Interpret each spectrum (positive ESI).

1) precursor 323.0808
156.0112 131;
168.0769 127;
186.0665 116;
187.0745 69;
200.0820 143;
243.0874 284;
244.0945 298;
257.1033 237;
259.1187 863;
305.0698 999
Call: Ion C13H15N4O4S+, likely [M+H]+ of C13H14N4O4S; structure open. It comes off at 245 s.
Peaks: 156.0112 = C6H6NO2S+ (loss of C7H9N3O2); 168.0769 = C7H10N3O2+ (loss of C6H5NO2S); 186.0665 = C10H8N3O+ (loss of C3H7NO3S); 200.0820 = C11H10N3O+ (loss of C2H5NO3S); 243.0874 = C12H11N4O2+ (loss of CH4O2S); 244.0945 = C12H12N4O2+•; 257.1033 = C13H13N4O2+ (loss of H2O2S); 259.1187 = C13H15N4O2+ (loss of O2S); 305.0698 = C13H13N4O3S+ (loss of H2O)

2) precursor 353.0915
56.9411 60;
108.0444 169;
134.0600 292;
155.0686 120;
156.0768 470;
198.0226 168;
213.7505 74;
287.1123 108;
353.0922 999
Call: Ion C14H17N4O5S+, likely [M+H]+ of C14H16N4O5S; structure open. Likely class: Benzene and substituted derivatives. It comes off at 221 s.
Peaks: 108.0444 = C6H6NO+; 134.0600 = C8H8NO+; 155.0686 = C6H9N3O2+•; 156.0768 = C6H10N3O2+ (loss of C8H7NO3S); 198.0226 = C8H8NO3S+ (loss of C6H9N3O2); 353.0922 = C14H17N4O5S+ (precursor)
Possible structures for C14H16N4O5S [M+H]+ (probability): 0.47 COc1cc(NS(=O)(=O)c2ccc(NC(C)=O)cc2)nc(OC)n1; 0.13 N4-Acetylsulfadimethoxine, COc1cc(OC)nc(NS(=O)(=O)c2ccc(NC(C)=O)cc2)n1; 0.04 N4-Acetylsulfadoxine, COc1ncnc(NS(=O)(=O)c2ccc(NC(C)=O)cc2)c1OC; 0.36 none of these

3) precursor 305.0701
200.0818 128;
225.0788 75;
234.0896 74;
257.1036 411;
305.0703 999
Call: Composition C13H13N4O3S+; not identified further. Another ion of the same compound would help confirm this. It comes off at 245 s.
Peaks: 200.0818 = C11H10N3O+ (loss of C2H3NO2S); 257.1036 = C13H13N4O2+ (loss of OS); 305.0703 = C13H13N4O3S+ (precursor)

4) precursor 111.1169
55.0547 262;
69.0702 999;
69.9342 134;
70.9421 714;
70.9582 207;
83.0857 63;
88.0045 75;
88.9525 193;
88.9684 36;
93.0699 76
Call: Composition C8H15+; not identified further. It comes off at 135 s.
Peaks: 55.0547 = C4H7+ (loss of C4H8); 69.0702 = C5H9+ (loss of C3H6); 83.0857 = C6H11+ (loss of C2H4)

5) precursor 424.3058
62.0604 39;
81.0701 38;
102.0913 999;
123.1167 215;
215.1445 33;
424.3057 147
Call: Composition C24H42NO5+; not identified further. It comes off at 85 s.
Peaks: 102.0913 = C5H12NO+; 123.1167 = C9H15+; 424.3057 = C24H42NO5+ (precursor)

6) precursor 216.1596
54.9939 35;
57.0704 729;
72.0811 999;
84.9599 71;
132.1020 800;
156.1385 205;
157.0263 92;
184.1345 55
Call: Ion C11H22NO3+, likely [M+H]+ of C11H21NO3; structure open. Likely class: Carboxylic acids and derivatives. It comes off at 224 s.
Peaks: 57.0704 = C4H9+ (loss of C7H13NO3); 72.0811 = C4H10N+ (loss of C7H12O3); 132.1020 = C6H14NO2+ (loss of C5H8O); 156.1385 = C9H18NO+ (loss of C2H4O2)

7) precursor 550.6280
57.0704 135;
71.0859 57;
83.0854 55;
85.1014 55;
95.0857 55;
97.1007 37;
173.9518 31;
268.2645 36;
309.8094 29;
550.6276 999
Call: Composition C38H80N+; not identified further. Likely class: Organonitrogen compounds. It comes off at 698 s.
Peaks: 57.0704 = C4H9+; 71.0859 = C5H11+; 83.0854 = C6H11+; 85.1014 = C6H13+; 97.1007 = C7H13+; 550.6276 = C38H80N+ (precursor)

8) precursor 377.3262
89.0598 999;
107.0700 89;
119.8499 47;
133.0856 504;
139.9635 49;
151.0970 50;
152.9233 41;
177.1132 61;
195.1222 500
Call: Ion C21H45O5+, likely [M+H]+ of C21H44O5; structure open. Likely class: Organooxygen compounds. It comes off at 445 s.
Peaks: 107.0700 = C4H11O3+; 151.0970 = C6H15O4+; 195.1222 = C8H19O5+ (loss of C13H26)
Possible structures for C21H44O5 [M+H]+ (probability): 0.46 2-[2-[2-(2-tridecoxyethoxy)ethoxy]ethoxy]ethanol, CCCCCCCCCCCCCOCCOCCOCCOCCO; 0.03 2-[2-[2-[2-(11-methyldodecoxy)ethoxy]ethoxy]ethoxy]ethanol, CC(C)CCCCCCCCCCOCCOCCOCCOCCO; 0.51 none of these

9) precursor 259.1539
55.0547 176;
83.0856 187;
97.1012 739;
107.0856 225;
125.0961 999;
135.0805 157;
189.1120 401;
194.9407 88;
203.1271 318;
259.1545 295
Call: Ion C13H23O5+, likely [M+H]+ of C13H22O5; structure open. It comes off at 229 s.
Peaks: 55.0547 = C4H7+; 83.0856 = C6H11+ (loss of C7H12O5); 97.1012 = C7H13+ (loss of C6H10O5); 107.0856 = C8H11+ (loss of C5H12O5); 125.0961 = C8H13O+ (loss of C5H10O4); 135.0805 = C9H11O+ (loss of C4H12O4); 189.1120 = C9H17O4+ (loss of C4H6O); 203.1271 = C10H19O4+ (loss of C3H4O); 259.1545 = C13H23O5+ (precursor)
Possible structures for C13H22O5 [M+H]+ (probability): 0.05 COC(=O)CCCCCCCC(=O)OCC1CO1 (in silico); 0.04 9-[(3-methyloxiran-2-yl)methoxy]-9-oxononanoic acid, CC1OC1COC(=O)CCCCCCCC(=O)O; 0.03 10-(oxiran-2-ylmethoxy)-10-oxodecanoic acid, O=C(O)CCCCCCCCC(=O)OCC1CO1; 0.88 none of these

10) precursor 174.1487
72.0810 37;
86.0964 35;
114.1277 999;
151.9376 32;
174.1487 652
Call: Ion C9H20NO2+, likely [M+H]+ of C9H19NO2; structure open. Likely class: Carboxylic acids and derivatives. It comes off at 29 s.
Peaks: 114.1277 = C7H16N+ (loss of C2H4O2); 174.1487 = C9H20NO2+ (precursor)
Possible structures for C9H19NO2 [M+H]+ (probability): 0.28 Imagabalin, CCCC(C)CC(N)CC(=O)O; 0.03 3-(3-methylbutylamino)butanoic acid, CC(C)CCNC(C)CC(=O)O; 0.69 none of these

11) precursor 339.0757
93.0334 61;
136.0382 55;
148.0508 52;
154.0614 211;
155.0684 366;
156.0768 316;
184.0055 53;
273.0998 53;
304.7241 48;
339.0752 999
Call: Ion C13H15N4O5S+, likely [M+H]+ of C13H14N4O5S; structure open. Likely class: Benzene and substituted derivatives. It comes off at 211 s.
Peaks: 93.0334 = C6H5O+; 136.0382 = C5H4N4O+•; 148.0508 = C7H6N3O+ (loss of C6H9NO4S); 154.0614 = C6H8N3O2+ (loss of C7H7NO3S); 155.0684 = C6H9N3O2+•; 156.0768 = C6H10N3O2+ (loss of C7H5NO3S); 184.0055 = C7H6NO3S+ (loss of C6H9N3O2); 339.0752 = C13H15N4O5S+ (precursor)
Possible structures for C13H14N4O5S [M+H]+ (probability): 0.49 COc1cc(NS(=O)(=O)c2ccc(NC=O)cc2)nc(OC)n1; 0.06 COc1cc(OC)nc(NS(=O)(=O)c2ccc(NC=O)cc2)n1 (in silico); 0.45 none of these

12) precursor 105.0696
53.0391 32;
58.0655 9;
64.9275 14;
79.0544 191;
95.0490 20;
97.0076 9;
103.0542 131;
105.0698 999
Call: Composition C8H9+; not identified further. It comes off at 304 s.
Peaks: 53.0391 = C4H5+ (loss of C4H4); 79.0544 = C6H7+ (loss of C2H2); 105.0698 = C8H9+ (precursor)

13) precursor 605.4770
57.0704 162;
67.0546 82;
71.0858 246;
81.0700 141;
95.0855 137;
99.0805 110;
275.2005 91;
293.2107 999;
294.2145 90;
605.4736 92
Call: Ion formula probably C37H65O6+. It comes off at 665 s.
Peaks: 57.0704 = C4H9+; 67.0546 = C5H7+; 71.0858 = C5H11+; 81.0700 = C6H9+; 95.0855 = C7H11+; 99.0805 = C6H11O+; 275.2005 = C18H27O2+; 293.2107 = C18H29O3+; 605.4736 = C37H65O6+ (precursor)

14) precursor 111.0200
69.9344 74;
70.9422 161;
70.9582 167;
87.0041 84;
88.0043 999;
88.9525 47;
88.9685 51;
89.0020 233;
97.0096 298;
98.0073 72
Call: Unknown. It comes off at 240 s.

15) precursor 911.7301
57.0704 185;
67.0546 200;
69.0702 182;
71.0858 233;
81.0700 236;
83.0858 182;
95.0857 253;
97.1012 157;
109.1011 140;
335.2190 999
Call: Composition C55H100NaO8+; not identified further. Another ion of the same compound would help confirm this. It comes off at 629 s.
Peaks: 57.0704 = C4H9+; 67.0546 = C5H7+; 69.0702 = C5H9+; 71.0858 = C5H11+; 81.0700 = C6H9+; 83.0858 = C6H11+; 95.0857 = C7H11+; 97.1012 = C7H13+; 109.1011 = C8H13+; 335.2190 = C18H32NaO4+

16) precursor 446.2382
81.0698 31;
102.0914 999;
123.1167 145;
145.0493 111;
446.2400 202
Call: Ion formula probably C21H36NO9+. It comes off at 155 s.
Peaks: 102.0914 = C5H12NO+; 123.1167 = C9H15+; 145.0493 = C6H9O4+; 446.2400 = C21H36NO9+ (precursor)

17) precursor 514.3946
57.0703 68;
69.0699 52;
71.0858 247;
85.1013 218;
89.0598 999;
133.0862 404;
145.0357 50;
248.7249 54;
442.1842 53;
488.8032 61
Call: Ion C25H56NO9+, likely [M+NH4]+ of C25H52O9; structure open. Likely class: Organooxygen compounds. It comes off at 355 s.
Peaks: 57.0703 = C4H9+; 69.0699 = C5H9+; 71.0858 = C5H11+; 85.1013 = C6H13+; 89.0598 = C4H9O2+; 133.0862 = C6H13O3+
Possible structures for C25H52O9 [M+NH4]+ (probability): 0.46 CCCCCCCCCOCCOCCOCCOCCOCCOCCOCCOCCO; 0.03 CC(C)CCCCCCOCCOCCOCCOCCOCCOCCOCCOCCO (in silico); 0.51 none of these

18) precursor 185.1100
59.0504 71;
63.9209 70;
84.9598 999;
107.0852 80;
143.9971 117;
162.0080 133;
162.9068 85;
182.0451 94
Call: Unassigned. It comes off at 178 s.

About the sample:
Instrument: Q Exactive
Run type: blank
Title: ABX 3D Mouse Plates 22-28
Tags: 3DMouse
